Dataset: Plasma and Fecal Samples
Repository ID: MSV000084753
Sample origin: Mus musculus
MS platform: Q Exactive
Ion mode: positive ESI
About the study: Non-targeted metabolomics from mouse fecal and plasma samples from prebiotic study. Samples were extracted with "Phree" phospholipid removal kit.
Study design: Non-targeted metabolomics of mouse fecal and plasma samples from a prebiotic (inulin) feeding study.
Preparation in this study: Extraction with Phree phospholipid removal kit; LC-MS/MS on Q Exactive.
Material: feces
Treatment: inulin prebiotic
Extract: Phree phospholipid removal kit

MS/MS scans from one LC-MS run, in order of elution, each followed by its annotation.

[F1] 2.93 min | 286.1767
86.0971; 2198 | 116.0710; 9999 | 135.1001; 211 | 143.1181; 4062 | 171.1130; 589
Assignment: Likely formula C13H23N3O4 ([M+H]+, ion C13H24N3O4+). Likely class: Carboxylic acids and derivatives.
Chance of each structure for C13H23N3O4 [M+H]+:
14% Gly-Leu-Pro, CC(C)CC(NC(=O)CN)C(=O)N1CCCC1C(=O)O
9% Ala-Val-Pro, CC(N)C(=O)NC(C(=O)N1CCCC1C(=O)O)C(C)C
6% Gly-Ile-Pro, CCC(C)C(NC(=O)CN)C(=O)N1CCCC1C(=O)O
6% CC(C)CC(N)C(=O)NCC(=O)N1CCCC1C(=O)O
3% Val-Ala-Pro, CC(NC(=O)C(N)C(C)C)C(=O)N1CCCC1C(=O)O
62% other
Fragment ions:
171.1130 = C8H15N2O2+
143.1181 = C7H15N2O+
116.0710 = C5H10NO2+
86.0971 = C5H12N+

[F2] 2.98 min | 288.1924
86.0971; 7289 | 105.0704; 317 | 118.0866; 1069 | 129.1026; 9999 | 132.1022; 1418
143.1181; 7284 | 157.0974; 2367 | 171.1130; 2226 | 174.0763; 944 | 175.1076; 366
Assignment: Likely formula C13H25N3O4 ([M+H]+, ion C13H26N3O4+).
Chance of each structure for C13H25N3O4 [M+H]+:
10% Gly-Val-Leu, CC(C)CC(NC(=O)C(NC(=O)CN)C(C)C)C(=O)O
8% Gly-Leu-Val, CC(C)CC(NC(=O)CN)C(=O)NC(C(=O)O)C(C)C
7% Leu-Gly-Val, CC(C)CC(N)C(=O)NCC(=O)NC(C(=O)O)C(C)C
6% Gly-Ile-Val, CCC(C)C(NC(=O)CN)C(=O)NC(C(=O)O)C(C)C
5% Gly-Val-Ile, CCC(C)C(NC(=O)C(NC(=O)CN)C(C)C)C(=O)O
64% other
Fragment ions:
174.0763 = C7H12NO4+
171.1130 = C8H15N2O2+
157.0974 = C7H13N2O2+
143.1181 = C7H15N2O+
132.1022 = C6H14NO2+
129.1026 = C6H13N2O+
118.0866 = C5H12NO2+
86.0971 = C5H12N+

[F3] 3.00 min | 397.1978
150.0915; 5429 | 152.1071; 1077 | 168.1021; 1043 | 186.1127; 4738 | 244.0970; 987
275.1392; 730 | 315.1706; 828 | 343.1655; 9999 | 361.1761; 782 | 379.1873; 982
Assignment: Likely formula C19H28N2O7 ([M+H]+, ion C19H29N2O7+). Likely class: Carboxylic acids and derivatives.
Fragment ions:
379.1873 = C19H27N2O6+
361.1761 = C19H25N2O5+
343.1655 = C19H23N2O4+
315.1706 = C18H23N2O3+
275.1392 = C15H19N2O3+
186.1127 = C9H16NO3+
168.1021 = C9H14NO2+
152.1071 = C9H14NO+
150.0915 = C9H12NO+

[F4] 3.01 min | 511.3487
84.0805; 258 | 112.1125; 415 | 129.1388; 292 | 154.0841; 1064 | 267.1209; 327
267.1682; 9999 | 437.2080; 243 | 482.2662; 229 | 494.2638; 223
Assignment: No confident match or formula.

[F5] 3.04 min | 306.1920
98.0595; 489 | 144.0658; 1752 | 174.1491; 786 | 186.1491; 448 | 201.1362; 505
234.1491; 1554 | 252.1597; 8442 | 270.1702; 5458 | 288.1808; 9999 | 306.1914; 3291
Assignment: Likely formula C14H27NO6 ([M+H]+, ion C14H28NO6+).
Fragment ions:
306.1914 = C14H28NO6+ (precursor)
288.1808 = C14H26NO5+
270.1702 = C14H24NO4+
252.1597 = C14H22NO3+
234.1491 = C14H20NO2+
186.1491 = C10H20NO2+
174.1491 = C9H20NO2+
144.0658 = C6H10NO3+
98.0595 = C5H8NO+

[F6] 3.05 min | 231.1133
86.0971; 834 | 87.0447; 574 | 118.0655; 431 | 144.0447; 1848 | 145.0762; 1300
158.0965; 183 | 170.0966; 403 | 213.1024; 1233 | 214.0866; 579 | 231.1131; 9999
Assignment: Likely formula C13H14N2O2 ([M+H]+, ion C13H15N2O2+). Likely class: Indoles and derivatives.
Fragment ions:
231.1131 = C13H15N2O2+ (precursor)
214.0866 = C13H12NO2+
213.1024 = C13H13N2O+
170.0966 = C12H12N+
158.0965 = C11H12N+
145.0762 = C9H9N2+
144.0447 = C9H6NO+
118.0655 = C8H8N+
87.0447 = C4H7O2+

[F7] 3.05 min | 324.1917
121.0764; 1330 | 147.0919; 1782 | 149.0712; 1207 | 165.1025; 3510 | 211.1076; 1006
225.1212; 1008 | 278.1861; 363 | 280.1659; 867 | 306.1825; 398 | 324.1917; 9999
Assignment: Likely formula C16H25N3O4 ([M+H]+, ion C16H26N3O4+). Likely class: Carboxylic acids and derivatives.
Fragment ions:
324.1917 = C16H26N3O4+ (precursor)
306.1825 = C16H24N3O3+
280.1659 = C14H22N3O3+
278.1861 = C15H24N3O2+
211.1076 = C10H15N2O3+
165.1025 = C9H13N2O+
149.0712 = C8H9N2O+
147.0919 = C9H11N2+
121.0764 = C7H9N2+

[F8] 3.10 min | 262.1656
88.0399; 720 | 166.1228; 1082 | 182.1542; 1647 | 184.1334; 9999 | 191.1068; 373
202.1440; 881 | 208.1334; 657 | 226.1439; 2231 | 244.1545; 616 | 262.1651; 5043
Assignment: The ion is C12H24NO5+.
Fragment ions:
262.1651 = C12H24NO5+ (precursor)
244.1545 = C12H22NO4+
226.1439 = C12H20NO3+
208.1334 = C12H18NO2+
202.1440 = C10H20NO3+
184.1334 = C10H18NO2+
182.1542 = C11H20NO+
166.1228 = C10H16NO+
88.0399 = C3H6NO2+

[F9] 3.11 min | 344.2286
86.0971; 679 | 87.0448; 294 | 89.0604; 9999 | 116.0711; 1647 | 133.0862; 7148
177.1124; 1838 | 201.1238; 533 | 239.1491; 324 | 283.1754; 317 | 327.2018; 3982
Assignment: heptaethylene glycol, OCCOCCOCCOCCOCCOCCOCCO; C14H30O8, [M+NH4]+. No standard was run. Likely class: Organooxygen compounds.
Chance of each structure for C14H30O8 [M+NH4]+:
95% heptaethylene glycol, OCCOCCOCCOCCOCCOCCOCCO
5% other
Fragment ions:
327.2018 = C14H31O8+
177.1124 = C8H17O4+ (*CCOCCOCCOCCO)
133.0862 = C6H13O3+ (*CCOCCOCCO)
89.0604 = C4H9O2+ (*CCOCCO)

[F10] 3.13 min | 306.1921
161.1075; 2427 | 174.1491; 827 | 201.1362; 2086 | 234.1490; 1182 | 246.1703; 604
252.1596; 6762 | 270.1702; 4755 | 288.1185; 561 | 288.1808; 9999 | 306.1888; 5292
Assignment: Unknown.

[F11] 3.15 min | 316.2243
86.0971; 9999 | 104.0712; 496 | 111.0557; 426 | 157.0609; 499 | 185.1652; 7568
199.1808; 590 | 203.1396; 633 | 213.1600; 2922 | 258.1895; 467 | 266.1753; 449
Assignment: Likely formula C15H29N3O4 ([M+H]+, ion C15H30N3O4+). Likely class: Polypeptides.
Fragment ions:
213.1600 = C11H21N2O2+
203.1396 = C9H19N2O3+
199.1808 = C11H23N2O+
185.1652 = C10H21N2O+
157.0609 = C6H9N2O3+
111.0557 = C5H7N2O+
104.0712 = C4H10NO2+
86.0971 = C5H12N+

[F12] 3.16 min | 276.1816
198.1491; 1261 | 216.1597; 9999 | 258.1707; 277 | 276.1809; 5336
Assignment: Likely formula C13H25NO5 ([M+H]+, ion C13H26NO5+).
Fragment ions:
276.1809 = C13H26NO5+ (precursor)
216.1597 = C11H22NO3+
198.1491 = C11H20NO2+

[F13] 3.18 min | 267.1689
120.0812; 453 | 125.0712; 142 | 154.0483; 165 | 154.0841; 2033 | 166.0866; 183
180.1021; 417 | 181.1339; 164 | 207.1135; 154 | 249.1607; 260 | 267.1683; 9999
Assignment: No annotation.

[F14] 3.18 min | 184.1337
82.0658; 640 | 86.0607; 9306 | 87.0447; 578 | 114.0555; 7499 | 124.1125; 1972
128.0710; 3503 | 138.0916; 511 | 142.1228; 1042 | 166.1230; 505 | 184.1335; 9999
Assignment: The ion is C10H18NO2+.
Fragment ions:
184.1335 = C10H18NO2+ (precursor)
166.1230 = C10H16NO+
142.1228 = C8H16NO+
138.0916 = C8H12NO+
128.0710 = C6H10NO2+
124.1125 = C8H14N+
114.0555 = C5H8NO2+
87.0447 = C4H7O2+
86.0607 = C4H8NO+
82.0658 = C5H8N+

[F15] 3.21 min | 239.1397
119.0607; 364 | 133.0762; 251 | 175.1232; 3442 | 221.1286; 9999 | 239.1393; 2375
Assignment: Likely formula C12H18N2O3 ([M+H]+, ion C12H19N2O3+).
Fragment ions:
239.1393 = C12H19N2O3+ (precursor)
221.1286 = C12H17N2O2+
175.1232 = C11H15N2+

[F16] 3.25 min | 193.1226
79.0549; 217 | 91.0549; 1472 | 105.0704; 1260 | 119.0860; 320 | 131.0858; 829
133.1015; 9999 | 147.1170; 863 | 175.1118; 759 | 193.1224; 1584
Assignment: The ion is C12H17O2+. May be an in-source fragment.
Fragment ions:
193.1224 = C12H17O2+ (precursor)
175.1118 = C12H15O+
147.1170 = C11H15+
133.1015 = C10H13+
131.0858 = C10H11+
105.0704 = C8H9+
91.0549 = C7H7+

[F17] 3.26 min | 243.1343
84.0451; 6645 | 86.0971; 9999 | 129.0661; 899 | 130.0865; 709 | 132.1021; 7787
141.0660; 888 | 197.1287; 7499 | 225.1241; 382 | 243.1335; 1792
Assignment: The ion is C11H19N2O4+. Likely class: Carboxylic acids and derivatives.
Fragment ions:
243.1335 = C11H19N2O4+ (precursor)
197.1287 = C10H17N2O2+
141.0660 = C6H9N2O2+
132.1021 = C6H14NO2+
130.0865 = C6H12NO2+
129.0661 = C5H9N2O2+
86.0971 = C5H12N+
84.0451 = C4H6NO+

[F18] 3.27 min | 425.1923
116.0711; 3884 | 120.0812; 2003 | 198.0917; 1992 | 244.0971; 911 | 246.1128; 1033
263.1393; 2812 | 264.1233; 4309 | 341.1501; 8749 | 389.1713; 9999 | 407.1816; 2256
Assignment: Likely formula C20H28N2O8 ([M+H]+, ion C20H29N2O8+).
Chance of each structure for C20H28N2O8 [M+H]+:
13% O=C(CNC(Cc1ccccc1)C(=O)N1CCCC1C(=O)O)C(O)C(O)C(O)CO (in silico)
4% O=C(O)C1CCCN1C(=O)C(Cc1ccccc1)NCC1(O)OC(CO)C(O)C1O (in silico)
83% other
Fragment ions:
407.1816 = C20H27N2O7+
389.1713 = C20H25N2O6+
341.1501 = C19H21N2O4+
264.1233 = C14H18NO4+
263.1393 = C14H19N2O3+
246.1128 = C14H16NO3+
244.0971 = C14H14NO3+
198.0917 = C13H12NO+
120.0812 = C8H10N+
116.0711 = C5H10NO2+

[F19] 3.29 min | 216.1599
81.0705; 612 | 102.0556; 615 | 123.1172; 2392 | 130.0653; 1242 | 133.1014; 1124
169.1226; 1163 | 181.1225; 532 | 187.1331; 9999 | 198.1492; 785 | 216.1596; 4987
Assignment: The ion is C11H22NO3+.
Fragment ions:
216.1596 = C11H22NO3+ (precursor)
198.1492 = C11H20NO2+
187.1331 = C10H19O3+
181.1225 = C11H17O2+
169.1226 = C10H17O2+
133.1014 = C10H13+
123.1172 = C9H15+
102.0556 = C4H8NO2+
81.0705 = C6H9+

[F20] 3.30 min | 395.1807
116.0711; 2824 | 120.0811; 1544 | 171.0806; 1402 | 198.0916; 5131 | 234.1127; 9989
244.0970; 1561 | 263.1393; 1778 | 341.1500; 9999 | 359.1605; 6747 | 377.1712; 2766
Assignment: The ion is C19H27N2O7+. Likely class: Carboxylic acids and derivatives.
Fragment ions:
377.1712 = C19H25N2O6+
359.1605 = C19H23N2O5+
341.1500 = C19H21N2O4+
263.1393 = C14H19N2O3+
244.0970 = C14H14NO3+
234.1127 = C13H16NO3+
198.0916 = C13H12NO+
171.0806 = C12H11O+
120.0811 = C8H10N+
116.0711 = C5H10NO2+

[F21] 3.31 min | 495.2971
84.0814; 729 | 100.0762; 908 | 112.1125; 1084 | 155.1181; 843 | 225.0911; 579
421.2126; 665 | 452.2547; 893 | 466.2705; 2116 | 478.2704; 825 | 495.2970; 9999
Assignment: Likely formula C28H38N4O4 ([M+H]+, ion C28H39N4O4+). Likely class: Macrolactams.
Chance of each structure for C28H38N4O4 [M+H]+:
18% O=C1CC2NCCCNCCCCN(CCCN1)C(=O)CCc1ccc(O)c(c1)Oc1ccc2cc1 (in silico)
82% other
Fragment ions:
495.2970 = C28H39N4O4+ (precursor)
478.2704 = C28H36N3O4+
466.2705 = C27H36N3O4+
452.2547 = C26H34N3O4+
421.2126 = C25H29N2O4+
225.0911 = C15H13O2+
155.1181 = C8H15N2O+
112.1125 = C7H14N+
100.0762 = C5H10NO+
84.0814 = C5H10N+

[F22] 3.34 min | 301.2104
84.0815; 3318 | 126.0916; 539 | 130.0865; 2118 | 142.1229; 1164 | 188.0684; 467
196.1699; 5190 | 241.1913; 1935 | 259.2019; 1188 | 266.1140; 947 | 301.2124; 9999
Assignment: Likely formula C15H28N2O4 ([M+H]+, ion C15H29N2O4+).
Chance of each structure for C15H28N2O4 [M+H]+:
15% CCCCCCC(=O)NCCCCC(NC(C)=O)C(=O)O (in silico)
3% CC(=O)CCCCCNCCCCC(NC(C)=O)C(=O)O (in silico)
82% other
Fragment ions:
301.2124 = C15H29N2O4+ (precursor)
259.2019 = C13H27N2O3+
241.1913 = C13H25N2O2+
196.1699 = C12H22NO+
142.1229 = C8H16NO+
130.0865 = C6H12NO2+
126.0916 = C7H12NO+
84.0815 = C5H10N+

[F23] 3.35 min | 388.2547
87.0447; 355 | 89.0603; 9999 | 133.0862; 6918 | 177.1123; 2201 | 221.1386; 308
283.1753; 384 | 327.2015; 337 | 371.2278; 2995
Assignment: Octaethylene glycol, OCCOCCOCCOCCOCCOCCOCCOCCO; C16H34O9, [M+NH4]+. No standard was run. Likely class: Organooxygen compounds.
Chance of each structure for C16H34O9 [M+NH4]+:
92% Octaethylene glycol, OCCOCCOCCOCCOCCOCCOCCOCCO
8% other
Fragment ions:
371.2278 = C16H35O9+
177.1123 = C8H17O4+ (*CCOCCOCCOCCO)
133.0862 = C6H13O3+ (*CCOCCOCCO)
89.0603 = C4H9O2+ (*CCOCCO)

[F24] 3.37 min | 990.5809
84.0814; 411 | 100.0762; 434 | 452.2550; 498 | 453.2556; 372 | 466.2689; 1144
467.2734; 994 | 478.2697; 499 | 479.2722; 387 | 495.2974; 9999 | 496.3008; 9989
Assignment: Not annotated.

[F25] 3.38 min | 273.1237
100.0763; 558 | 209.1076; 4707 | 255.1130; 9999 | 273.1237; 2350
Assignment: Likely formula C15H16N2O3 ([M+H]+, ion C15H17N2O3+).
Fragment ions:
273.1237 = C15H17N2O3+ (precursor)
255.1130 = C15H15N2O2+
209.1076 = C14H13N2+
100.0763 = C5H10NO+

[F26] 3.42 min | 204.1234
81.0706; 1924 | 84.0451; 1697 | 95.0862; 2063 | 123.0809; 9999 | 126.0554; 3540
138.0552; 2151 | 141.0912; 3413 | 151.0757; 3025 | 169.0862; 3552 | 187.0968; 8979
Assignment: The ion is C9H18NO4+.
Fragment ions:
187.0968 = C9H15O4+
169.0862 = C9H13O3+
151.0757 = C9H11O2+
141.0912 = C8H13O2+
123.0809 = C8H11O+
95.0862 = C7H11+
81.0706 = C6H9+

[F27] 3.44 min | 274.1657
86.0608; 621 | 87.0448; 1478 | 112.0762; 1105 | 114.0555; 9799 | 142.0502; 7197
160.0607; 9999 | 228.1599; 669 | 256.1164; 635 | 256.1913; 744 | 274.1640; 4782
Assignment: Likely formula C13H23NO5 ([M+H]+, ion C13H24NO5+). Likely class: Carboxylic acids and derivatives.
Chance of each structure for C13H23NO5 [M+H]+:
21% CCCCCC(=O)CC(NCCCC(=O)O)C(=O)O (in silico)
79% other
Fragment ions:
274.1640 = C13H24NO5+ (precursor)
228.1599 = C12H22NO3+
160.0607 = C6H10NO4+
142.0502 = C6H8NO3+
114.0555 = C5H8NO2+
112.0762 = C6H10NO+
87.0448 = C4H7O2+
86.0608 = C4H8NO+

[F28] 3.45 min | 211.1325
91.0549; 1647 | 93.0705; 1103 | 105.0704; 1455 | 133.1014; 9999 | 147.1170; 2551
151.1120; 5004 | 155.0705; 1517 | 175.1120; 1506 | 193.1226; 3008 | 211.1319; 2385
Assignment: C12H18O3, seen as [M+H]+. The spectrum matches Jasmonic acid, CCC=CCC1C(=O)CCC1CC(=O)O (MSI level 2).
Fragment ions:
211.1319 = C12H19O3+ (precursor)
193.1226 = C12H17O2+
175.1120 = C12H15O+
155.0705 = C8H11O3+ (*CC1C(=O)CCC1CC(=O)O)
151.1120 = C10H15O+ (*C1CCC(=O)C1CC=CCC)
147.1170 = C11H15+
133.1014 = C10H13+
105.0704 = C8H9+
93.0705 = C7H9+
91.0549 = C7H7+

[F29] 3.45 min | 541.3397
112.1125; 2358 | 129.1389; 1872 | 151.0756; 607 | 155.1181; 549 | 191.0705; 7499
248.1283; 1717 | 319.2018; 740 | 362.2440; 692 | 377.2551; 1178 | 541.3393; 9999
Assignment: Likely formula C30H44N4O5 ([M+H]+, ion C30H45N4O5+).
Fragment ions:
541.3393 = C30H45N4O5+ (precursor)
377.2551 = C20H33N4O3+
362.2440 = C20H32N3O3+
319.2018 = C18H27N2O3+
248.1283 = C14H18NO3+
191.0705 = C11H11O3+
155.1181 = C8H15N2O+
151.0756 = C9H11O2+
129.1389 = C7H17N2+
112.1125 = C7H14N+

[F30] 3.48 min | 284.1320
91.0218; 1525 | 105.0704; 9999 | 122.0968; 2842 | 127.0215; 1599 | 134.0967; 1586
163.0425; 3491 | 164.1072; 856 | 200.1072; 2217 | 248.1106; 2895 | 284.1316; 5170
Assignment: Likely formula C14H21NO3S ([M+H]+, ion C14H22NO3S+).
Fragment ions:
284.1316 = C14H22NO3S+ (precursor)
248.1106 = C14H18NOS+
200.1072 = C13H14NO+
164.1072 = C10H14NO+
163.0425 = C6H11O3S+
134.0967 = C9H12N+
127.0215 = C6H7OS+
122.0968 = C8H12N+
105.0704 = C8H9+
91.0218 = C3H7OS+
